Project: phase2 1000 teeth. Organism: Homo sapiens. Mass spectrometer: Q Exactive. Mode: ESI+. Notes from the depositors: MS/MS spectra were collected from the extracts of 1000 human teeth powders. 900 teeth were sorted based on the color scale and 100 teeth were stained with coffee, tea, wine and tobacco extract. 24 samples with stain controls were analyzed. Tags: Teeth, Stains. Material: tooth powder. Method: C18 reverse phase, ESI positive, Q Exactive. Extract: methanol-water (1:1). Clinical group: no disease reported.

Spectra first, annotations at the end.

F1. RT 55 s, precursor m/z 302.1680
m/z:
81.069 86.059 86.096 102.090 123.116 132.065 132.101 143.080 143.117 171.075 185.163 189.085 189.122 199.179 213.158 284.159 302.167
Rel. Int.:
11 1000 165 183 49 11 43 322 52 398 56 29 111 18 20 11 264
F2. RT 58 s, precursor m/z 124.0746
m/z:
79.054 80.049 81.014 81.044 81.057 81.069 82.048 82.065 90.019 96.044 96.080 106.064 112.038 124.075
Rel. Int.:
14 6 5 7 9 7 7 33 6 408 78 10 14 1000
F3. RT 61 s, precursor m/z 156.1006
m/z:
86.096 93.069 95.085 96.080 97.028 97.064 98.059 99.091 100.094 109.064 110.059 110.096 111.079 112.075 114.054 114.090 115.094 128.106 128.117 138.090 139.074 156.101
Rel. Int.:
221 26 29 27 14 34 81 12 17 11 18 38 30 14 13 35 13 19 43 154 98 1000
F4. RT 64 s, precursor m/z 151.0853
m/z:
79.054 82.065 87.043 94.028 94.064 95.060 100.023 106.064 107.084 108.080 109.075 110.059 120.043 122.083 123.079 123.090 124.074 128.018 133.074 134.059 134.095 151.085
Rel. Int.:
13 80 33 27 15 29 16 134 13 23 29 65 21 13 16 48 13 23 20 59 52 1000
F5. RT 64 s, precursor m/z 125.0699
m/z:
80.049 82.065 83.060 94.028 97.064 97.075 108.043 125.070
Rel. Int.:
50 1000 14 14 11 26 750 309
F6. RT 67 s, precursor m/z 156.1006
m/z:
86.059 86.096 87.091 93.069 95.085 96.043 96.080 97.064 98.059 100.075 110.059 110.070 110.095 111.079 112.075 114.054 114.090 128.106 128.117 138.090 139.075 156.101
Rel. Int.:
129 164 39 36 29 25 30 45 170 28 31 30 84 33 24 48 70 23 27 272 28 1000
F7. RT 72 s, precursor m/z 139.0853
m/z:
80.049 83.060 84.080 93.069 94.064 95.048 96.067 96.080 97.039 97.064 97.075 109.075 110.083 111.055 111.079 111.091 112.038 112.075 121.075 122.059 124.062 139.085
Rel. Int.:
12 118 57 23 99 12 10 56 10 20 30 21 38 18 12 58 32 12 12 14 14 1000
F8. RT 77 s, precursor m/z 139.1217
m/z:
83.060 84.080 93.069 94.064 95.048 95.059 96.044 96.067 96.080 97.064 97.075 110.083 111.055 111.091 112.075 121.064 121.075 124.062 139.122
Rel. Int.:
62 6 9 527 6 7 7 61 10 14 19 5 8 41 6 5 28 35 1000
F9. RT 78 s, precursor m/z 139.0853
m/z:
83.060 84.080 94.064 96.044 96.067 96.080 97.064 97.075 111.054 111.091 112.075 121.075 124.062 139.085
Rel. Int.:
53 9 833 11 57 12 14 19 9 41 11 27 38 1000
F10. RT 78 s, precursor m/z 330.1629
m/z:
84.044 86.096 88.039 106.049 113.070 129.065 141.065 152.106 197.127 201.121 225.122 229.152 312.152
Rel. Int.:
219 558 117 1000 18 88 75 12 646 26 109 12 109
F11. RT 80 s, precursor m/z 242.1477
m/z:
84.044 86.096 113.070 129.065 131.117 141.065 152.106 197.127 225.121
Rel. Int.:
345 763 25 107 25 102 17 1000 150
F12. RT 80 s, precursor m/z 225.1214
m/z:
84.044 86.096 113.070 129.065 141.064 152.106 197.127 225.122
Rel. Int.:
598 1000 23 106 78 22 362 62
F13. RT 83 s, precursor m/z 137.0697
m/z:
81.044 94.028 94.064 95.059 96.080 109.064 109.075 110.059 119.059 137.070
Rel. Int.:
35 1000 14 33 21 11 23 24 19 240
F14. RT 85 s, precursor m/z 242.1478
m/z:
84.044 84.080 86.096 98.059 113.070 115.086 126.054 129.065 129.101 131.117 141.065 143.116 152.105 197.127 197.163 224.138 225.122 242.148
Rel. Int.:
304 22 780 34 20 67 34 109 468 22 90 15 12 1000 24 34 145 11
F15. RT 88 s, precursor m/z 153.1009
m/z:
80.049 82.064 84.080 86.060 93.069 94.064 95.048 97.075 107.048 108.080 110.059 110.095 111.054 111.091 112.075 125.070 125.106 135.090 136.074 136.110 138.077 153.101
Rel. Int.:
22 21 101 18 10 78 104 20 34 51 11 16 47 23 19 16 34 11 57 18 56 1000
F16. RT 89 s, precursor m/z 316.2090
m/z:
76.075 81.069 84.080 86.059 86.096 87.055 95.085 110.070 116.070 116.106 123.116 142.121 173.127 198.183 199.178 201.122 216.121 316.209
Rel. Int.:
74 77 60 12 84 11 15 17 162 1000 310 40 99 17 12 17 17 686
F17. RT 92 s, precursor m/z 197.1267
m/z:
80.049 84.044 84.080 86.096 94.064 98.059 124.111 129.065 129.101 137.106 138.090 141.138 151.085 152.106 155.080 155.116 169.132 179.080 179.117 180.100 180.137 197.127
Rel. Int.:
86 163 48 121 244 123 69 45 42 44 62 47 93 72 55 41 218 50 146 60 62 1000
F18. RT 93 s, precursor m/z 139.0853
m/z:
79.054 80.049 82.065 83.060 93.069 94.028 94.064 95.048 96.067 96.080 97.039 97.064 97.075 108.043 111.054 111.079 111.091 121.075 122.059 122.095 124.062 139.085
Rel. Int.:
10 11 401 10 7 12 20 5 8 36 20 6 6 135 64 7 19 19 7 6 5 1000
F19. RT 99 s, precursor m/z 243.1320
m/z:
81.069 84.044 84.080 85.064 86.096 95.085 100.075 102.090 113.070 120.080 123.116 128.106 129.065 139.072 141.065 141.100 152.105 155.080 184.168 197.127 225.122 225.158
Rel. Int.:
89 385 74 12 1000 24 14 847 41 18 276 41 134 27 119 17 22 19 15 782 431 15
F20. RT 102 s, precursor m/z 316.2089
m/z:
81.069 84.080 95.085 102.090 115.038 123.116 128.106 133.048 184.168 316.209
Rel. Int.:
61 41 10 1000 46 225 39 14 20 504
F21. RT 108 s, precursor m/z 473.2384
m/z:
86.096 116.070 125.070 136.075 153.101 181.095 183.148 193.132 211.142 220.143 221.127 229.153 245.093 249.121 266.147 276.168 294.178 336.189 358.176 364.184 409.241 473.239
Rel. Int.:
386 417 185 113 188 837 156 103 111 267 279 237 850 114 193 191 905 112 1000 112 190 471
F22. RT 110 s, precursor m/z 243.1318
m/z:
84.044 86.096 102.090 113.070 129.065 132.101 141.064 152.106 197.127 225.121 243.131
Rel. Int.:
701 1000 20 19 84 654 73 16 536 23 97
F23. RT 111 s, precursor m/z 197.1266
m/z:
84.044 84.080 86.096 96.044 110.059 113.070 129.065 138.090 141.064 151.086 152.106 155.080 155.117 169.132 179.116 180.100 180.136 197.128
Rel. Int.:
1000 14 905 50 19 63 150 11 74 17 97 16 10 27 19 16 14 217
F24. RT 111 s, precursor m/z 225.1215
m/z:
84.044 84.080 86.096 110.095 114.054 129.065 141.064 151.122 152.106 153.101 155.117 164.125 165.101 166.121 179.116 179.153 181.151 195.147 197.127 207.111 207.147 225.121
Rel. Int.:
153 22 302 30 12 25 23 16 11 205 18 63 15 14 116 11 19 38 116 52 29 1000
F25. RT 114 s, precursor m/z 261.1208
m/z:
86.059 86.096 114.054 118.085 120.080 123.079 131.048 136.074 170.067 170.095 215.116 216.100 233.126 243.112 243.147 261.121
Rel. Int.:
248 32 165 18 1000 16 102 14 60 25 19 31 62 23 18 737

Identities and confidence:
F1 (302.1680): Likely formula C13H23N3O5 ([M+H]+, ion C13H24N3O5+).
Assigned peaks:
- 86.059 C4H8NO+
- 86.096 C5H12N+
- 102.090 C5H12NO+
- 123.116 C9H15+
- 132.101 C6H14NO2+
- 143.080 C6H11N2O2+
- 143.117 C7H15N2O+
- 171.075 C7H11N2O3+
- 185.163 C10H21N2O+
- 189.122 C8H17N2O3+
- 302.167 C13H24N3O5+ precursor
Chance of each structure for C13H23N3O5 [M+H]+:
- CC(C)CC(NC(=O)CNC(=O)C1CC(O)CN1)C(=O)O (in silico): 10%
- CCC(C)C(NC(=O)CNC(=O)C1CC(O)CN1)C(=O)O (in silico): 6%
- other: 84%
F2 (124.0746): Composition C7H10NO+; not identified further.
Assigned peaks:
- 82.065 C5H8N+ loss of C2H2O
- 96.044 C5H6NO+ loss of C2H4
- 96.080 C6H10N+ loss of CO
- 124.075 C7H10NO+ precursor
F3 (156.1006): Likely formula C8H13NO2 ([M+H]+, ion C8H14NO2+).
Assigned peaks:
- 86.096 C5H12N+ loss of C3H2O2
- 93.069 C7H9+ loss of CH5NO2
- 95.085 C7H11+ loss of CH3NO2
- 96.080 C6H10N+ loss of C2H4O2
- 97.028 C5H5O2+ loss of C3H9N
- 97.064 C6H9O+ loss of C2H5NO
- 98.059 C5H8NO+ loss of C3H6O
- 109.064 C7H9O+ loss of CH5NO
- 110.059 C6H8NO+ loss of C2H6O
- 110.096 C7H12N+ loss of CH2O2
- 111.079 C7H11O+ loss of CH3NO
- 112.075 C6H10NO+ loss of C2H4O
- 114.054 C5H8NO2+ loss of C3H6
- 114.090 C6H12NO+ loss of C2H2O
- 128.106 C7H14NO+ loss of CO
- 138.090 C8H12NO+ loss of H2O
- 139.074 C8H11O2+ loss of NH3
- 156.101 C8H14NO2+ precursor
F4 (151.0853): Composition C8H11N2O+; not identified further.
Assigned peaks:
- 79.054 C6H7+ loss of C2H4N2O
- 82.065 C5H8N+ loss of C3H3NO
- 94.028 C5H4NO+ loss of C3H7N
- 94.064 C6H8N+ loss of C2H3NO
- 95.060 C5H7N2+ loss of C3H4O
- 106.064 C7H8N+ loss of CH3NO
- 108.080 C7H10N+ loss of HNCO
- 109.075 C6H9N2+ loss of C2H2O
- 110.059 C6H8NO+ loss of C2H3N
- 120.043 C7H6NO+ loss of CH5N
- 123.090 C7H11N2+ loss of CO
- 124.074 C7H10NO+ loss of HCN
- 133.074 C8H9N2+ loss of H2O
- 134.059 C8H8NO+ loss of NH3
- 151.085 C8H11N2O+ precursor
F5 (125.0699): Composition C6H9N2O+; not identified further.
Assigned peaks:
- 80.049 C5H6N+ loss of CH3NO
- 82.065 C5H8N+ loss of HNCO
- 108.043 C6H6NO+ loss of NH3
- 125.070 C6H9N2O+ precursor
F6 (156.1006): Likely formula C8H13NO2 ([M+H]+, ion C8H14NO2+).
Assigned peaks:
- 86.059 C4H8NO+ loss of C4H6O
- 86.096 C5H12N+ loss of C3H2O2
- 93.069 C7H9+ loss of CH5NO2
- 95.085 C7H11+ loss of CH3NO2
- 96.043 C5H6NO+ loss of C3H8O
- 96.080 C6H10N+ loss of C2H4O2
- 97.064 C6H9O+ loss of C2H5NO
- 98.059 C5H8NO+ loss of C3H6O
- 100.075 C5H10NO+ loss of C3H4O
- 110.059 C6H8NO+ loss of C2H6O
- 110.095 C7H12N+ loss of CH2O2
- 111.079 C7H11O+ loss of CH3NO
- 112.075 C6H10NO+ loss of C2H4O
- 114.054 C5H8NO2+ loss of C3H6
- 114.090 C6H12NO+ loss of C2H2O
- 128.106 C7H14NO+ loss of CO
- 138.090 C8H12NO+ loss of H2O
- 139.075 C8H11O2+ loss of NH3
- 156.101 C8H14NO2+ precursor
F7 (139.0853): Composition C7H11N2O+; not identified further.
Assigned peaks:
- 80.049 C5H6N+ loss of C2H5NO
- 83.060 C4H7N2+ loss of C3H4O
- 84.080 C5H10N+ loss of C2HNO
- 94.064 C6H8N+ loss of CH3NO
- 95.048 C6H7O+ loss of CH4N2
- 96.080 C6H10N+ loss of HNCO
- 97.039 C4H5N2O+ loss of C3H6
- 97.064 C6H9O+ loss of CH2N2
- 97.075 C5H9N2+ loss of C2H2O
- 109.075 C6H9N2+ loss of CH2O
- 111.055 C5H7N2O+ loss of C2H4
- 111.091 C6H11N2+ loss of CO
- 112.075 C6H10NO+ loss of HCN
- 121.075 C7H9N2+ loss of H2O
- 122.059 C7H8NO+ loss of NH3
- 124.062 C6H8N2O+•
- 139.085 C7H11N2O+ precursor
F8 (139.1217): Composition C8H15N2+; not identified further.
Assigned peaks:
- 83.060 C4H7N2+ loss of C4H8
- 94.064 C6H8N+ loss of C2H7N
- 111.091 C6H11N2+ loss of C2H4
- 139.122 C8H15N2+ precursor
F9 (139.0853): Composition C7H11N2O+; not identified further.
Assigned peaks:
- 83.060 C4H7N2+ loss of C3H4O
- 94.064 C6H8N+ loss of CH3NO
- 111.091 C6H11N2+ loss of CO
- 139.085 C7H11N2O+ precursor
F10 (330.1629): Composition C14H24N3O6+; not identified further. Class: Carboxylic acids and derivatives.
Assigned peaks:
- 84.044 C4H6NO+
- 86.096 C5H12N+
- 88.039 C3H6NO2+
- 106.049 C3H8NO3+
- 129.065 C5H9N2O2+
- 141.065 C6H9N2O2+
- 197.127 C10H17N2O2+
- 225.122 C11H17N2O3+
- 312.152 C14H22N3O5+ loss of H2O
Chance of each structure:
- Glu-Leu-Ser, CC(C)CC(NC(=O)C(N)CCC(=O)O)C(=O)NC(CO)C(=O)O as [M+H-H2O]+: 12%
- CC(C)CC(NC(=O)C1CCC(=O)N1)C(=O)NC(CO)C(=O)O as [M+H]+ (in silico): 7%
- Glu-Ile-Ser, CCC(C)C(NC(=O)C(N)CCC(=O)O)C(=O)NC(CO)C(=O)O as [M+H-H2O]+: 4%
- other: 77%
F11 (242.1477): Composition C11H20N3O3+; not identified further.
Assigned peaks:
- 84.044 C4H6NO+
- 86.096 C5H12N+
- 129.065 C5H9N2O2+
- 141.065 C6H9N2O2+
- 197.127 C10H17N2O2+ loss of CH3NO
- 225.121 C11H17N2O3+ loss of NH3
F12 (225.1214): Composition C11H17N2O3+; not identified further. Class: Carboxylic acids and derivatives.
Assigned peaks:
- 84.044 C4H6NO+
- 86.096 C5H12N+
- 129.065 C5H9N2O2+ loss of C6H8O
- 141.064 C6H9N2O2+ loss of C5H8O
- 197.127 C10H17N2O2+ loss of CO
- 225.122 C11H17N2O3+ precursor
F13 (137.0697): Composition C7H9N2O+; not identified further.
Assigned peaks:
- 94.028 C5H4NO+ loss of C2H5N
- 137.070 C7H9N2O+ precursor
F14 (242.1478): Composition C11H20N3O3+; not identified further.
Assigned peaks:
- 84.044 C4H6NO+
- 86.096 C5H12N+
- 115.086 C5H11N2O+
- 129.065 C5H9N2O2+
- 129.101 C6H13N2O+
- 141.065 C6H9N2O2+
- 197.127 C10H17N2O2+ loss of CH3NO
- 225.122 C11H17N2O3+ loss of NH3
- 242.148 C11H20N3O3+ precursor
F15 (153.1009): Composition C8H13N2O+; not identified further.
Assigned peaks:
- 80.049 C5H6N+ loss of C3H7NO
- 82.064 C5H8N+ loss of C3H5NO
- 84.080 C5H10N+ loss of C3H3NO
- 86.060 C4H8NO+ loss of C4H5N
- 93.069 C7H9+ loss of CH4N2O
- 94.064 C6H8N+ loss of C2H5NO
- 95.048 C6H7O+ loss of C2H6N2
- 97.075 C5H9N2+ loss of C3H4O
- 107.048 C7H7O+ loss of CH6N2
- 108.080 C7H10N+ loss of CH3NO
- 110.059 C6H8NO+ loss of C2H5N
- 110.095 C7H12N+ loss of HNCO
- 111.054 C5H7N2O+ loss of C3H6
- 111.091 C6H11N2+ loss of C2H2O
- 112.075 C6H10NO+ loss of C2H3N
- 125.070 C6H9N2O+ loss of C2H4
- 125.106 C7H13N2+ loss of CO
- 135.090 C8H11N2+ loss of H2O
- 136.074 C8H10NO+ loss of NH3
- 138.077 C7H10N2O+•
- 153.101 C8H13N2O+ precursor
F16 (316.2090): Likely formula C16H29NO5 ([M+H]+, ion C16H30NO5+).
Assigned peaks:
- 76.075 C3H10NO+
- 81.069 C6H9+
- 84.080 C5H10N+
- 86.096 C5H12N+
- 116.070 C5H10NO2+
- 116.106 C6H14NO+
- 123.116 C9H15+
- 142.121 C8H16NO+
- 316.209 C16H30NO5+ precursor
Chance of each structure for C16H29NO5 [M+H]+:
- CCCON1C(C)(C)CC(OC(=O)CCC(=O)O)CC1(C)C: 7%
- COCCN1C(C)(C)CC(OC(=O)CCC(=O)O)CC1(C)C (in silico): 6%
- other: 87%
F17 (197.1267): Composition C10H17N2O2+; not identified further.
Assigned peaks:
- 80.049 C5H6N+
- 84.044 C4H6NO+
- 84.080 C5H10N+
- 86.096 C5H12N+
- 94.064 C6H8N+
- 98.059 C5H8NO+ loss of C5H9NO
- 124.111 C8H14N+ loss of C2H3NO2
- 129.065 C5H9N2O2+ loss of C5H8
- 129.101 C6H13N2O+ loss of C4H4O
- 137.106 C8H13N2+ loss of C2H4O2
- 138.090 C8H12NO+ loss of C2H5NO
- 141.138 C8H17N2+ loss of C2O2
- 151.085 C8H11N2O+ loss of C2H6O
- 152.106 C9H14NO+ loss of CH3NO
- 155.080 C7H11N2O2+ loss of C3H6
- 155.116 C8H15N2O+ loss of C2H2O
- 169.132 C9H17N2O+ loss of CO
- 179.117 C10H15N2O+ loss of H2O
- 180.100 C10H14NO2+ loss of NH3
- 197.127 C10H17N2O2+ precursor
F18 (139.0853): Composition C7H11N2O+; not identified further.
Assigned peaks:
- 82.065 C5H8N+ loss of C2H3NO
- 94.064 C6H8N+ loss of CH3NO
- 96.080 C6H10N+ loss of HNCO
- 97.039 C4H5N2O+ loss of C3H6
- 108.043 C6H6NO+ loss of CH5N
- 111.054 C5H7N2O+ loss of C2H4
- 111.091 C6H11N2+ loss of CO
- 121.075 C7H9N2+ loss of H2O
- 139.085 C7H11N2O+ precursor
F19 (243.1320): Likely formula C11H18N2O4 ([M+H]+, ion C11H19N2O4+).
Assigned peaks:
- 81.069 C6H9+
- 84.044 C4H6NO+
- 84.080 C5H10N+
- 86.096 C5H12N+
- 102.090 C5H12NO+
- 113.070 C5H9N2O+
- 123.116 C9H15+
- 128.106 C7H14NO+
- 129.065 C5H9N2O2+
- 141.065 C6H9N2O2+
- 197.127 C10H17N2O2+ loss of CH2O2
- 225.122 C11H17N2O3+ loss of H2O
Chance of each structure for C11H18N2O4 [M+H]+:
- CC(C)CC1NC(=O)C(CCC(=O)O)NC1=O: 15%
- Pyroglutamylleucine, CC(C)CC(NC(=O)C1CCC(=O)N1)C(=O)O: 6%
- 3-(5-butan-2-yl-3,6-dioxopiperazin-2-yl)propanoic acid, CCC(C)C1NC(=O)C(CCC(=O)O)NC1=O: 4%
- PyroglutamylIsoleucine, CCC(C)C(NC(=O)C1CCC(=O)N1)C(=O)O: 3%
- other: 72%
F20 (316.2089): Likely formula C16H29NO5 ([M+H]+, ion C16H30NO5+).
Assigned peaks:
- 81.069 C6H9+
- 84.080 C5H10N+
- 102.090 C5H12NO+
- 115.038 C5H7O3+
- 123.116 C9H15+
- 316.209 C16H30NO5+ precursor
Chance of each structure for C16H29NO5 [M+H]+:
- COC(=O)CCC(=O)OCCN1C(C)(C)CC(O)CC1(C)C: 11%
- CC1(C)CC(OC(=O)CCCC(=O)O)CC(C)(C)N1CCO (in silico): 3%
- COC(=O)CCC(=O)OC1CC(C)(C)N(CCO)C(C)(C)C1 (in silico): 3%
- other: 83%
F21 (473.2384): Likely formula C21H36N4O6S ([M+H]+, ion C21H37N4O6S+). Class: Polypeptides.
Assigned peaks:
- 86.096 C5H12N+
- 116.070 C5H10NO2+
- 125.070 C6H9N2O+
- 136.075 C8H10NO+
- 153.101 C8H13N2O+
- 181.095 C9H13N2O2+
- 183.148 C10H19N2O+
- 193.132 C11H17N2O+
- 211.142 C11H19N2O2+
- 220.143 C12H18N3O+
- 221.127 C12H17N2O2+
- 229.153 C11H21N2O3+
- 249.121 C13H17N2O3+
- 266.147 C13H20N3O3+
- 276.168 C15H22N3O2+
- 294.178 C15H24N3O3+
- 336.189 C17H26N3O4+
- 358.176 C16H28N3O4S+
- 364.184 C18H26N3O5+
- 409.241 C20H33N4O5+ loss of CH4OS
- 473.239 C21H37N4O6S+ precursor
Chance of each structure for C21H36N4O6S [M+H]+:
- CC(C)CC(NC(=O)C1CCCN1C(=O)C(N)CCS(C)=O)C(=O)N1CCCC1C(=O)O (in silico): 15%
- CCC(C)C(NC(=O)C1CCCN1C(=O)C(N)CCS(C)=O)C(=O)N1CCCC1C(=O)O (in silico): 5%
- other: 80%
F22 (243.1318): Composition C11H19N2O4+; not identified further.
Assigned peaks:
- 84.044 C4H6NO+
- 86.096 C5H12N+
- 129.065 C5H9N2O2+
- 132.101 C6H14NO2+
- 141.064 C6H9N2O2+
- 197.127 C10H17N2O2+ loss of CH2O2
- 243.131 C11H19N2O4+ precursor
F23 (197.1266): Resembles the [M+H]+ spectrum of a known compound (C=CC=CC(=O)NCCCCCN, m/z 183.1492); the precursor differs by +O -H2. Likely C10H16N2O2, observed as [M+H]+. Reads as CH2 oxidized to a carbonyl. The formula is firmer than the structure. May be an in-source fragment of F22.
Assigned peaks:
- 84.044 C4H6NO+
- 84.080 C5H10N+
- 86.096 C5H12N+
- 96.044 C5H6NO+
- 110.059 C6H8NO+ loss of C4H9NO
- 113.070 C5H9N2O+ loss of C5H8O
- 138.090 C8H12NO+ loss of C2H5NO
- 141.064 C6H9N2O2+ loss of C4H8
- 151.086 C8H11N2O+ loss of C2H6O
- 152.106 C9H14NO+ loss of CH3NO
- 155.080 C7H11N2O2+ loss of C3H6
- 155.117 C8H15N2O+ loss of C2H2O
- 169.132 C9H17N2O+ loss of CO
- 179.116 C10H15N2O+ loss of H2O
- 180.100 C10H14NO2+ loss of NH3
- 197.128 C10H17N2O2+ precursor
F24 (225.1215): Tentative composition C11H17N2O3+.
Assigned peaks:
- 84.044 C4H6NO+
- 84.080 C5H10N+
- 86.096 C5H12N+
- 110.095 C7H12N+
- 129.065 C5H9N2O2+ loss of C6H8O
- 141.064 C6H9N2O2+ loss of C5H8O
- 151.122 C9H15N2+ loss of C2H2O3
- 153.101 C8H13N2O+ loss of C3H4O2
- 155.117 C8H15N2O+ loss of C3H2O2
- 165.101 C9H13N2O+ loss of C2H4O2
- 166.121 C10H16NO+ loss of CHNO2
- 179.116 C10H15N2O+ loss of CH2O2
- 197.127 C10H17N2O2+ loss of CO
- 207.111 C11H15N2O2+ loss of H2O
- 225.121 C11H17N2O3+ precursor
F25 (261.1208): [M+H]+ of C14H16N2O3. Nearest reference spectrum cyclo(Phe-4-Hyp), O=C1NC(Cc2ccccc2)C(=O)N2CC(O)CC12; the fit is partial, so an isomer is as likely.
Assigned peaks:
- 114.054 C5H8NO2+
- 120.080 C8H10N+
- 131.048 C9H7O+
- 215.116 C13H15N2O+ loss of CH2O2
- 233.126 C13H17N2O2+ loss of CO
- 261.121 C14H17N2O3+ precursor
